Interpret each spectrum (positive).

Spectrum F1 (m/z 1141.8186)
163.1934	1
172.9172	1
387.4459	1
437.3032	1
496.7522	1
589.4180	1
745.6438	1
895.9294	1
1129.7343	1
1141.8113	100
Not annotated. RT 11.7 min.

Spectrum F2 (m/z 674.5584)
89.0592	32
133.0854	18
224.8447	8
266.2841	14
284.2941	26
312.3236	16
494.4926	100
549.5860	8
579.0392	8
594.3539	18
C38H76NO8+; most likely C38H75NO8 as [M+H]+. No structure assigned. Likely class: Sphingolipids. Confidence 0.97. RT 12.0 min.
Assigned peaks: 266.2841 C18H36N+ | 284.2941 C18H38NO+ | 312.3236 C20H42NO+ | 494.4926 C32H64NO2+

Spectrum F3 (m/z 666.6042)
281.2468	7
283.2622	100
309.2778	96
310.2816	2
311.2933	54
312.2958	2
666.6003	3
C41H80NO5+; most likely C41H80NO5 as [M]+. No structure assigned. Confidence 0.87. RT 12.2 min.
Candidates for C41H80NO5 [M]+, with the chance of each: CCCCCCCCC=CCCCCCCCC(=O)OCC[N+](C)(CCO)CCOC(=O)CCCCCCCCCCCCCCC (in silico), p=0.20 | other, p=0.80
Assigned peaks: 281.2468 C18H33O2+ | 283.2622 C18H35O2+ | 309.2778 C20H37O2+ | 311.2933 C20H39O2+ | 666.6003 C41H80NO5+ precursor

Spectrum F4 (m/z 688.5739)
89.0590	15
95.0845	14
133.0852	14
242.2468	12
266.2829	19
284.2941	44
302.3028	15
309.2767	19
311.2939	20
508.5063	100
C39H78NO8+; most likely C39H77NO8 as [M+H]+. No structure assigned. Confidence 0.98. RT 12.2 min.
Assigned peaks: 95.0845 C7H11+ | 242.2468 C15H32NO+ | 266.2829 C18H36N+ | 284.2941 C18H38NO+ | 309.2767 C20H37O2+ | 311.2939 C20H39O2+ | 508.5063 C33H66NO2+

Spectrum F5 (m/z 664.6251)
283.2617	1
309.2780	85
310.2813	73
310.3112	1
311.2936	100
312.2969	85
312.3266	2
Unknown. RT 12.5 min.

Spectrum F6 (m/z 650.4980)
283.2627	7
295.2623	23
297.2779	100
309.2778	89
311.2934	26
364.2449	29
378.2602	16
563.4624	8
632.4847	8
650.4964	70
Not annotated. RT 12.6 min.

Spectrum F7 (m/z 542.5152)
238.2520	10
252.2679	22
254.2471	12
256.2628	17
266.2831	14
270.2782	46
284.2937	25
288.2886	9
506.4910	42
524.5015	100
C33H68NO4+; most likely C33H67NO4 as [M+H]+. No structure assigned. Confidence 0.96. RT 12.7 min.
Assigned peaks: 238.2520 C16H32N+ | 252.2679 C17H34N+ | 254.2471 C16H32NO+ | 256.2628 C16H34NO+ | 266.2831 C18H36N+ | 270.2782 C17H36NO+ | 284.2937 C18H38NO+ | 288.2886 C17H38NO2+ | 506.4910 C33H64NO2+ | 524.5015 C33H66NO3+

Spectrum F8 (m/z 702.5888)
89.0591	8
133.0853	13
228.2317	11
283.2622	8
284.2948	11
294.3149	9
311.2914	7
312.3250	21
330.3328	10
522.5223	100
C40H80NO8+; most likely C40H79NO8 as [M+H]+. No structure assigned. Confidence 0.99. RT 12.8 min.
Assigned peaks: 228.2317 C14H30NO+ | 283.2622 C18H35O2+ | 284.2948 C18H38NO+ | 294.3149 C20H40N+ | 312.3250 C20H42NO+ | 522.5223 C34H68NO2+

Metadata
Source given for the study: environmental samples
Mass spectrometer: LTQ Orbitrap Elite
Preparation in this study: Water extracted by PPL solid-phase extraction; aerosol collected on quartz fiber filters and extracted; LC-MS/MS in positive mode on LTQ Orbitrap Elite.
Sample: method: LC-MS/MS positive mode, LTQ Orbitrap Elite; site: Tijuana River; setting: river water (Tijuana River); material: seawater or river water; extract: PPL solid-phase extraction; latitude and longitude as deposited: 32.55 N, 117.08 W
Study: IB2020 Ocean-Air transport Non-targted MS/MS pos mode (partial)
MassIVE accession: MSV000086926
